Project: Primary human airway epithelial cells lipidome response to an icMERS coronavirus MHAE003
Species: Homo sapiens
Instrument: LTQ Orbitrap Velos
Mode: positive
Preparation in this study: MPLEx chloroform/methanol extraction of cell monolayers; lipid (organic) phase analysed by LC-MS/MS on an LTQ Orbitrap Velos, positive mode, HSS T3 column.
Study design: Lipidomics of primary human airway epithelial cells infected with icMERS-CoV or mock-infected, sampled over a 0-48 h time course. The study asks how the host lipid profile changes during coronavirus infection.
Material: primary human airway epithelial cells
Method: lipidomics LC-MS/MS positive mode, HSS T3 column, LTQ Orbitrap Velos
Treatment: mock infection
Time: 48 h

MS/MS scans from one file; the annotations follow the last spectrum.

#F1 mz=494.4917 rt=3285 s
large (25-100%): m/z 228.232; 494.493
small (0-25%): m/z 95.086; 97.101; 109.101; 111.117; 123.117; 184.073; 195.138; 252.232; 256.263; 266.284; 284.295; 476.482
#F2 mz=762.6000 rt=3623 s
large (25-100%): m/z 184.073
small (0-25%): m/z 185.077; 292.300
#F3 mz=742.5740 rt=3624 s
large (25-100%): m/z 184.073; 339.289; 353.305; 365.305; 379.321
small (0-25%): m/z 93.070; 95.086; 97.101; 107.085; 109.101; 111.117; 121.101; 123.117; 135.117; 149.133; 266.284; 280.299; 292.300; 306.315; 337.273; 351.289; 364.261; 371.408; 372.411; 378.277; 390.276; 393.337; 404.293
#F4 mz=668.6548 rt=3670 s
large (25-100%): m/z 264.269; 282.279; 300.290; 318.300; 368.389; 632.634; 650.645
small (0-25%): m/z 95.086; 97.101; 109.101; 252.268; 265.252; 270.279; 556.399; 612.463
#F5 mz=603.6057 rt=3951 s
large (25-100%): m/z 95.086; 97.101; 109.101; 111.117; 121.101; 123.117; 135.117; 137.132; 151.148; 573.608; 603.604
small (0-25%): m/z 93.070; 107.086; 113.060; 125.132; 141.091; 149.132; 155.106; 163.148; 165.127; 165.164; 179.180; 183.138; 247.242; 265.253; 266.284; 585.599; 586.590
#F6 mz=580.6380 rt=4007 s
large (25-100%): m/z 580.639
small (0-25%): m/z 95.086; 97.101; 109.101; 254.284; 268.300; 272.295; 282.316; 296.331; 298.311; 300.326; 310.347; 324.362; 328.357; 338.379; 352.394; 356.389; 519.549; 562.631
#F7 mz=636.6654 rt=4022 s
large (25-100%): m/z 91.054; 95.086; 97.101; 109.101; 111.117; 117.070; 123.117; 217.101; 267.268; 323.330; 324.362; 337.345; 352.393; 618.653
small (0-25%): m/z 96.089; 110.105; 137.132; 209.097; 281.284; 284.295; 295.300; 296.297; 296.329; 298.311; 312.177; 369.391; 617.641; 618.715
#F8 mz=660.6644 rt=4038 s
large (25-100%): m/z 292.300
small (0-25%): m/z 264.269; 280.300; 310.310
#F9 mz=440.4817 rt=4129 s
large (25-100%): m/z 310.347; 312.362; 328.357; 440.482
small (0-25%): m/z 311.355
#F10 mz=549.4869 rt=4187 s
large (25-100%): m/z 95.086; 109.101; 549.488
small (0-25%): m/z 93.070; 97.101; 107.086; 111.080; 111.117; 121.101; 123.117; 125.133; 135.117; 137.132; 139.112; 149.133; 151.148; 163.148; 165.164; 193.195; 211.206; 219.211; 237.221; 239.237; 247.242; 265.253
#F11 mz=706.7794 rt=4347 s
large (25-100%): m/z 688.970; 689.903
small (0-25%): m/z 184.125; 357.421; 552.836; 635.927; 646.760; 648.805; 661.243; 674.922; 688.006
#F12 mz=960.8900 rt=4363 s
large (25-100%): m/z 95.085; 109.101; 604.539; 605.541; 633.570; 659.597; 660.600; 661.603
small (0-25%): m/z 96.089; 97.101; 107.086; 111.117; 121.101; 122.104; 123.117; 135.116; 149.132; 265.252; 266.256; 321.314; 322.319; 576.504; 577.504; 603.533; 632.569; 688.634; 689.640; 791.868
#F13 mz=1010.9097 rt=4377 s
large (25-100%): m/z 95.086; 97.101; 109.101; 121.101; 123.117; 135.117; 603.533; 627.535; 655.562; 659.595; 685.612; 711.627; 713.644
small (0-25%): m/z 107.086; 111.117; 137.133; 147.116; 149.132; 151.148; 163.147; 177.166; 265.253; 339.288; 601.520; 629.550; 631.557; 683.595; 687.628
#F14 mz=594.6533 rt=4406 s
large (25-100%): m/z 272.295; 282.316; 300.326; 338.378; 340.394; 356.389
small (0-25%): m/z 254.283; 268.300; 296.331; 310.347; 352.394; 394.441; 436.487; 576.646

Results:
F1 (494.4917): The ion is C32H64NO2+.
Peak assignments: 95.086 C7H11+; 97.101 C7H13+; 109.101 C8H13+; 111.117 C8H15+; 123.117 C9H15+; 195.138 C12H19O2+; 228.232 C14H30NO+; 252.232 C16H30NO+; 256.263 C16H34NO+; 266.284 C18H36N+; 284.295 C18H38NO+; 476.482 C32H62NO+ loss of H2O; 494.493 C32H64NO2+ precursor
F2 (762.6000): [M+H]+ of PC 34:0, C42H84NO8P (rule-based lipid annotation).
Peak assignments: 184.073 C5H15NO4P+; 292.300 C20H38N+
F3 (742.5740): Ion C42H81NO7P+, likely [M+H]+ of C42H80NO7P; structure open. Likely class: Glycerophospholipids.
Peak assignments: 93.070 C7H9+; 95.086 C7H11+; 97.101 C7H13+; 107.085 C8H11+; 109.101 C8H13+; 111.117 C8H15+; 121.101 C9H13+; 123.117 C9H15+; 135.117 C10H15+; 149.133 C11H17+; 184.073 C5H15NO4P+; 266.284 C18H36N+; 280.299 C19H38N+; 292.300 C20H38N+; 306.315 C21H40N+; 337.273 C21H37O3+; 339.289 C21H39O3+; 351.289 C22H39O3+; 353.305 C22H41O3+; 364.261 C18H39NO4P+; 365.305 C23H41O3+; 379.321 C24H43O3+; 390.276 C20H41NO4P+; 393.337 C25H45O3+
F4 (668.6548): Ion C42H86NO4+, likely [M+H]+ of C42H85NO4; structure open. Likely class: Sphingolipids.
Peak assignments: 95.086 C7H11+; 97.101 C7H13+; 109.101 C8H13+; 252.268 C17H34N+; 264.269 C18H34N+; 265.252 C18H33O+; 270.279 C17H36NO+; 282.279 C18H36NO+; 300.290 C18H38NO2+; 318.300 C18H40NO3+; 368.389 C24H50NO+; 632.634 C42H82NO2+ loss of 2 H2O; 650.645 C42H84NO3+ loss of H2O
F5 (603.6057): Formula only (level 4): ion C41H79O2+; adduct uncertain.
Peak assignments: 93.070 C7H9+; 95.086 C7H11+; 97.101 C7H13+; 107.086 C8H11+; 109.101 C8H13+; 111.117 C8H15+; 113.060 C6H9O2+; 121.101 C9H13+; 123.117 C9H15+; 125.132 C9H17+; 135.117 C10H15+; 137.132 C10H17+; 141.091 C8H13O2+; 149.132 C11H17+; 151.148 C11H19+; 155.106 C9H15O2+; 163.148 C12H19+; 165.127 C11H17O+; 165.164 C12H21+; 179.180 C13H23+; 183.138 C11H19O2+; 247.242 C18H31+; 265.253 C18H33O+; 585.599 C41H77O+ loss of H2O; 603.604 C41H79O2+ precursor
F6 (580.6380): Ion C39H82NO+, likely [M+H]+ of C39H81NO; structure open.
Peak assignments: 95.086 C7H11+; 97.101 C7H13+; 109.101 C8H13+; 254.284 C17H36N+; 268.300 C18H38N+; 272.295 C17H38NO+; 282.316 C19H40N+; 296.331 C20H42N+; 298.311 C19H40NO+; 300.326 C19H42NO+; 310.347 C21H44N+; 324.362 C22H46N+; 328.357 C21H46NO+; 338.379 C23H48N+; 352.394 C24H50N+; 356.389 C23H50NO+; 562.631 C39H80N+ loss of H2O; 580.639 C39H82NO+ precursor
F7 (636.6654): Ion C42H86NO2+, likely [M+H]+ of C42H85NO2; structure open.
Peak assignments: 91.054 C7H7+; 95.086 C7H11+; 97.101 C7H13+; 109.101 C8H13+; 111.117 C8H15+; 123.117 C9H15+; 137.132 C10H17+; 267.268 C18H35O+; 281.284 C19H37O+; 284.295 C18H38NO+; 295.300 C20H39O+; 298.311 C19H40NO+; 323.330 C22H43O+; 324.362 C22H46N+; 337.345 C23H45O+; 352.393 C24H50N+; 618.653 C42H84NO+ loss of H2O
F8 (660.6644): The ion is C44H86NO2+. Likely class: Sphingolipids.
Peak assignments: 264.269 C18H34N+; 280.300 C19H38N+; 292.300 C20H38N+; 310.310 C20H40NO+
F9 (440.4817): The ion is C29H62NO+.
Peak assignments: 310.347 C21H44N+ loss of C8H18O; 312.362 C21H46N+ loss of C8H16O; 328.357 C21H46NO+ loss of C8H16; 440.482 C29H62NO+ precursor
F10 (549.4869): The ion is C35H65O4+. Likely class: Glycerolipids.
Peak assignments: 93.070 C7H9+; 95.086 C7H11+; 97.101 C7H13+; 107.086 C8H11+; 109.101 C8H13+; 111.080 C7H11O+; 111.117 C8H15+; 121.101 C9H13+; 123.117 C9H15+; 125.133 C9H17+; 135.117 C10H15+; 137.132 C10H17+; 139.112 C9H15O+; 149.133 C11H17+; 151.148 C11H19+; 163.148 C12H19+; 165.164 C12H21+; 193.195 C14H25+; 211.206 C14H27O+; 219.211 C16H27+; 237.221 C16H29O+; 239.237 C16H31O+; 247.242 C18H31+; 265.253 C18H33O+; 549.488 C35H65O4+ precursor
F11 (706.7794): Unassigned.
F12 (960.8900): The ion is best explained as C61H118NO6+.
Peak assignments: 95.085 C7H11+; 97.101 C7H13+; 107.086 C8H11+; 109.101 C8H13+; 111.117 C8H15+; 121.101 C9H13+; 123.117 C9H15+; 135.116 C10H15+; 149.132 C11H17+; 265.252 C18H33O+; 321.314 C22H41O+; 577.504 C36H67NO4+•; 603.533 C39H71O4+; 604.539 C39H72O4+•; 605.541 C38H71NO4+•; 633.570 C40H75NO4+•; 659.597 C43H79O4+; 661.603 C42H79NO4+•; 688.634 C45H84O4+•; 689.640 C45H85O4+
F13 (1010.9097): The ion is C65H120NO6+. Likely class: Glycerolipids.
Peak assignments: 95.086 C7H11+; 97.101 C7H13+; 107.086 C8H11+; 109.101 C8H13+; 111.117 C8H15+; 121.101 C9H13+; 123.117 C9H15+; 135.117 C10H15+; 137.133 C10H17+; 147.116 C11H15+; 149.132 C11H17+; 151.148 C11H19+; 163.147 C12H19+; 265.253 C18H33O+; 339.288 C21H39O3+; 601.520 C39H69O4+; 603.533 C39H71O4+; 627.535 C41H71O4+; 629.550 C41H73O4+; 631.557 C40H73NO4+•; 655.562 C43H75O4+; 659.595 C43H79O4+; 683.595 C45H79O4+; 685.612 C45H81O4+; 687.628 C45H83O4+; 711.627 C47H83O4+; 713.644 C47H85O4+
F14 (594.6533): The ion is C40H84NO+.
Peak assignments: 254.283 C17H36N+; 268.300 C18H38N+; 272.295 C17H38NO+; 282.316 C19H40N+; 296.331 C20H42N+; 300.326 C19H42NO+; 310.347 C21H44N+; 338.378 C23H48N+; 340.394 C23H50N+; 352.394 C24H50N+; 356.389 C23H50NO+; 394.441 C27H56N+; 436.487 C30H62N+ loss of C10H22O; 576.646 C40H82N+ loss of H2O
